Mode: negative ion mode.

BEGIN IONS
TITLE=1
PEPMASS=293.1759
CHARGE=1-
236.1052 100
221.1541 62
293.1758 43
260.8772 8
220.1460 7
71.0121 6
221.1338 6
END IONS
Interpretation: Ion formula C17H25O4-; adduct and structure open. Elutes at 9.3 min. Collision energy 21.5.
Peaks: 293.1758 = precursor | 236.1052 = C13H16O4-• | 221.1541 = C14H21O2- (loss of C3H4O2) | 221.1338 = C17H17- (loss of H8O4)

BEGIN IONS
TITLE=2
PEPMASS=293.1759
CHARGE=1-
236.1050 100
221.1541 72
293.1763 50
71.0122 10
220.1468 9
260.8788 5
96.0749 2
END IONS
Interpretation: Likely formula C17H26O4 ([M-H]-, ion C17H25O4-). Elutes at 9.7 min. Collision energy 21.5.
Peaks: 293.1763 = precursor | 236.1050 = C13H16O4-• | 221.1541 = C14H21O2- (loss of C3H4O2)
Structure candidates for C17H26O4 [M-H]-, most likely first: CC(C)(C)C1=CC(O)(CCC(=O)O)C=C(C(C)(C)C)C1=O 37% | CCOC(=O)C1=CC(O)(C(C)(C)C)C(=O)C(C(C)(C)C)=C1 4% | (3,5-ditert-butyl-4-hydroxyphenyl) 3-hydroxypropanoate, CC(C)(C)c1cc(OC(=O)CCO)cc(C(C)(C)C)c1O 4% | none of these 55%

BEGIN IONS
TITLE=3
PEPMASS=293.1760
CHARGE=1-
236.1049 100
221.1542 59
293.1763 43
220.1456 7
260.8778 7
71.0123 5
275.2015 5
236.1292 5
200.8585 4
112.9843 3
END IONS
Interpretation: Likely formula C17H26O4 ([M-H]-, ion C17H25O4-). Elutes at 9.5 min. Collision energy 21.5.
Peaks: 293.1763 = precursor | 236.1049 = C13H16O4-• | 221.1542 = C14H21O2- (loss of C3H4O2)
Structure candidates for C17H26O4 [M-H]-, most likely first: CC(C)(C)C1=CC(O)(CCC(=O)O)C=C(C(C)(C)C)C1=O 37% | CCOC(=O)C1=CC(O)(C(C)(C)C)C(=O)C(C(C)(C)C)=C1 4% | (3,5-ditert-butyl-4-hydroxyphenyl) 3-hydroxypropanoate, CC(C)(C)c1cc(OC(=O)CCO)cc(C(C)(C)C)c1O 4% | none of these 55%

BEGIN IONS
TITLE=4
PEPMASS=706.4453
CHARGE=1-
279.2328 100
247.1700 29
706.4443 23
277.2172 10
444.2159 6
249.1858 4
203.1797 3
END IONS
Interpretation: [M-H]- of PE 16:4_18:2, C39H66NO8P (rule-based lipid annotation). Elutes at 9.5 min. Collision energy 21.5.
Peaks: 706.4443 = precursor | 444.2159 = C21H35NO7P- | 279.2328 = C18H31O2- | 277.2172 = C18H29O2- | 247.1700 = C16H23O2-

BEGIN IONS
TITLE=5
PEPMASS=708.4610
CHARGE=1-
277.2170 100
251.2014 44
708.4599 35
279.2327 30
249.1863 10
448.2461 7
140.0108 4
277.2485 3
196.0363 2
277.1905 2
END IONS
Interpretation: Fragments are those of a phosphatidylethanolamine. Mass fits PE 16:2_18:3, C39H68NO8P, as [M-H]-. Elutes at 10.1 min. Collision energy 21.5.
Peaks: 708.4599 = precursor | 448.2461 = C21H39NO7P- | 279.2327 = C18H31O2- | 277.2170 = C18H29O2- | 251.2014 = C16H27O2- | 249.1863 = C16H25O2-

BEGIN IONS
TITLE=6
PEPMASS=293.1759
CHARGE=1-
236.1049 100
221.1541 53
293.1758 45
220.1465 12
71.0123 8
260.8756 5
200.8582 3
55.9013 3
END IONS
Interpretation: Ion formula C17H25O4-; adduct and structure open. Elutes at 10.1 min. Collision energy 21.5.
Peaks: 293.1758 = precursor | 236.1049 = C13H16O4-• | 221.1541 = C14H21O2- (loss of C3H4O2) | 220.1465 = C14H20O2-•

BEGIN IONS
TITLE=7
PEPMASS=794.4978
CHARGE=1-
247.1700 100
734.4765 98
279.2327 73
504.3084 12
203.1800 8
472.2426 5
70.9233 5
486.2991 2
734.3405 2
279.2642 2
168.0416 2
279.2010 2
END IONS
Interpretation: Lipid: PC 16:4_18:2 (C42H72NO8P, [M+HCOO]-). Elutes at 9.6 min. Collision energy 21.5.
Peaks: 734.4765 = C41H69NO8P- (loss of C2H4O2) | 504.3084 = C25H47NO7P- | 279.2327 = C18H31O2- | 247.1700 = C16H23O2- | 203.1800 = C15H23-

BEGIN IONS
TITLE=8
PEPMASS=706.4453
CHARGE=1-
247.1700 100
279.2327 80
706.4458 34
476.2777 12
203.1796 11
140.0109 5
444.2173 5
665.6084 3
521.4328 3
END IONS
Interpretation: Fragments are those of a phosphatidylethanolamine. Mass fits PE 16:4_18:2, C39H66NO8P, as [M-H]-. Elutes at 9.9 min. Collision energy 21.5.
Peaks: 706.4458 = precursor | 476.2777 = C23H43NO7P- | 279.2327 = C18H31O2- | 247.1700 = C16H23O2- | 203.1796 = C15H23- | 140.0109 = C2H7NO4P-

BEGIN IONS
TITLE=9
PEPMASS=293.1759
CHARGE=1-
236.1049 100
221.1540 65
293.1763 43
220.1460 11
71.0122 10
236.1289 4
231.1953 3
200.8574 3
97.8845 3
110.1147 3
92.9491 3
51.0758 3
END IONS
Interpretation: Likely formula C17H26O4 ([M-H]-, ion C17H25O4-). Elutes at 9.9 min. Collision energy 21.5.
Peaks: 293.1763 = precursor | 236.1049 = C13H16O4-• | 221.1540 = C14H21O2- (loss of C3H4O2) | 220.1460 = C14H20O2-•
Structure candidates for C17H26O4 [M-H]-, most likely first: CC(C)(C)C1=CC(O)(CCC(=O)O)C=C(C(C)(C)C)C1=O 37% | CCOC(=O)C1=CC(O)(C(C)(C)C)C(=O)C(C(C)(C)C)=C1 4% | (3,5-ditert-butyl-4-hydroxyphenyl) 3-hydroxypropanoate, CC(C)(C)c1cc(OC(=O)CCO)cc(C(C)(C)C)c1O 4% | none of these 55%

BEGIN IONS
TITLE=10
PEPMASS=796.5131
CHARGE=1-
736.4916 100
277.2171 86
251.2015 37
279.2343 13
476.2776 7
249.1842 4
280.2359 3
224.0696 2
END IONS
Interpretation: Level 3: PC 16:2_18:3 | C42H74NO8P | [M+HCOO]-. Chain lengths come from the fragments; sn-positions and double-bond positions are open. Elutes at 9.7 min. Collision energy 21.5.
Peaks: 736.4916 = C41H71NO8P- (loss of C2H4O2) | 476.2776 = C23H43NO7P- | 277.2171 = C18H29O2- | 251.2015 = C16H27O2-

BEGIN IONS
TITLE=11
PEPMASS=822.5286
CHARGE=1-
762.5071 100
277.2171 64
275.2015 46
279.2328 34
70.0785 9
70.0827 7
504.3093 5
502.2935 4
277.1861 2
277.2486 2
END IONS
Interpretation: Lipid: PC 36:6 (C44H76NO8P, [M+HCOO]-). Elutes at 10.0 min. Collision energy 21.5.
Peaks: 762.5071 = C43H73NO8P- (loss of C2H4O2) | 504.3093 = C25H47NO7P- | 502.2935 = C25H45NO7P- | 279.2328 = C18H31O2- | 277.2171 = C18H29O2- | 275.2015 = C18H27O2-

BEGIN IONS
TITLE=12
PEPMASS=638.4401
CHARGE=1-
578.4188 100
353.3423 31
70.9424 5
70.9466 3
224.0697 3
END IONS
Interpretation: [M+HCOO]- of LPC 23:0, C31H64NO7P (rule-based lipid annotation). Elutes at 10.0 min. Collision energy 21.5.
Peaks: 578.4188 = C30H61NO7P- (loss of C2H4O2) | 353.3423 = C23H45O2-

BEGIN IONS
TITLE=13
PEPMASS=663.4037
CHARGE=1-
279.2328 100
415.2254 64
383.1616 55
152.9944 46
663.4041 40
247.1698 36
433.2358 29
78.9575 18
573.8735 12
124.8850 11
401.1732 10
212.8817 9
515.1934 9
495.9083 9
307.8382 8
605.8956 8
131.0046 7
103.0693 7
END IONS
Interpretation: Fragments are those of a phosphatidic acid. Mass fits PA 16:4_18:2, C37H61O8P, as [M-H]-. Elutes at 9.8 min. Collision energy 21.5.
Peaks: 663.4041 = precursor | 433.2358 = C21H38O7P- | 415.2254 = C21H36O6P- | 401.1732 = C19H30O7P- | 383.1616 = C19H28O6P- | 279.2328 = C18H31O2- | 247.1698 = C16H23O2-

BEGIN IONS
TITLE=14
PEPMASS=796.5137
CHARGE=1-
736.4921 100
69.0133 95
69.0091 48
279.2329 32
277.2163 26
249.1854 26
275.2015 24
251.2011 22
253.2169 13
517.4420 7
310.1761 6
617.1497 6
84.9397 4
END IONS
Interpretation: phosphatidylcholine; PC 34:5; C42H74NO8P; [M+HCOO]-. Elutes at 10.1 min. Collision energy 21.5.
Peaks: 736.4921 = C41H71NO8P- (loss of C2H4O2) | 517.4420 = C37H57O- | 279.2329 = C18H31O2- | 277.2163 = C18H29O2- | 275.2015 = C18H27O2- | 253.2169 = C16H29O2- | 251.2011 = C16H27O2- | 249.1854 = C16H25O2-

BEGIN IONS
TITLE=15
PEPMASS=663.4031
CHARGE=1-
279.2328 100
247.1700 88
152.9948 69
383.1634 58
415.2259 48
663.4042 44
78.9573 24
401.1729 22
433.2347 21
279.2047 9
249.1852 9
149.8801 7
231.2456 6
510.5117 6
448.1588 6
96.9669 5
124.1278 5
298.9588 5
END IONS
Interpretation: [M-H]- of PA 16:4_18:2, C37H61O8P (rule-based lipid annotation). Elutes at 9.4 min. Collision energy 21.5.
Peaks: 663.4042 = precursor | 433.2347 = C21H38O7P- | 415.2259 = C21H36O6P- | 401.1729 = C19H30O7P- | 383.1634 = C19H28O6P- | 279.2328 = C18H31O2- | 249.1852 = C16H25O2- | 247.1700 = C16H23O2- | 152.9948 = C3H6O5P-

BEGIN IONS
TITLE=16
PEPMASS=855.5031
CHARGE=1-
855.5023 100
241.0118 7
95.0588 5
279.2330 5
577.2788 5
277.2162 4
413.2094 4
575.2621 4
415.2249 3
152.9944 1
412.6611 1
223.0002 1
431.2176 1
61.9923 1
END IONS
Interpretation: Fragments are those of a phosphatidylinositol. Mass fits PI 18:2_18:3, C45H77O13P, as [M-H]-. Elutes at 10.1 min. Collision energy 21.5.
Peaks: 855.5023 = precursor | 577.2788 = C27H46O11P- | 575.2621 = C27H44O11P- | 415.2249 = C21H36O6P- | 413.2094 = C21H34O6P- | 279.2330 = C18H31O2- | 277.2162 = C18H29O2- | 241.0118 = C6H10O8P- | 223.0002 = C6H8O7P-

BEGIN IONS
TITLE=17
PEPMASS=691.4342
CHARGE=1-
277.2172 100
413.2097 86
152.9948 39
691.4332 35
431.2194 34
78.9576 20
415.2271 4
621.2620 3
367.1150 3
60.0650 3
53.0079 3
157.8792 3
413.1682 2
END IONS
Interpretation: PA 18:3_18:3, C39H65O8P, [M-H]-; phosphatidic acid by its class-specific fragments. Elutes at 10.2 min. Collision energy 21.5.
Peaks: 691.4332 = precursor | 431.2194 = C21H36O7P- | 413.2097 = C21H34O6P- | 277.2172 = C18H29O2- | 152.9948 = C3H6O5P-

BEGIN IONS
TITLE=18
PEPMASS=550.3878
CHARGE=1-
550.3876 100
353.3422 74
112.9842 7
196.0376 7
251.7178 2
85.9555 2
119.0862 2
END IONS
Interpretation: lysophosphatidylethanolamine; LPE 23:0; C28H58NO7P; [M-H]-. The spectrum gives chain length, not branching or attachment site. Elutes at 10.2 min. Collision energy 21.5.
Peaks: 550.3876 = precursor | 353.3422 = C23H45O2- | 196.0376 = C5H11NO5P-

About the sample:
Source: Solanum lycopersicum
Instrument: Thermo Q Exactive Plus Orbitrap
This injection: method: C30 reversed phase, negative mode; extract: isopropanol/chloroform/methanol lipid extraction; treatment: hypoxia (48 h waterlogging); strain: Moneymaker; material: roots; chromatography: Reversed phase; Thermo Accucore C30 (150 x 2.1mm,2.6um)
Title: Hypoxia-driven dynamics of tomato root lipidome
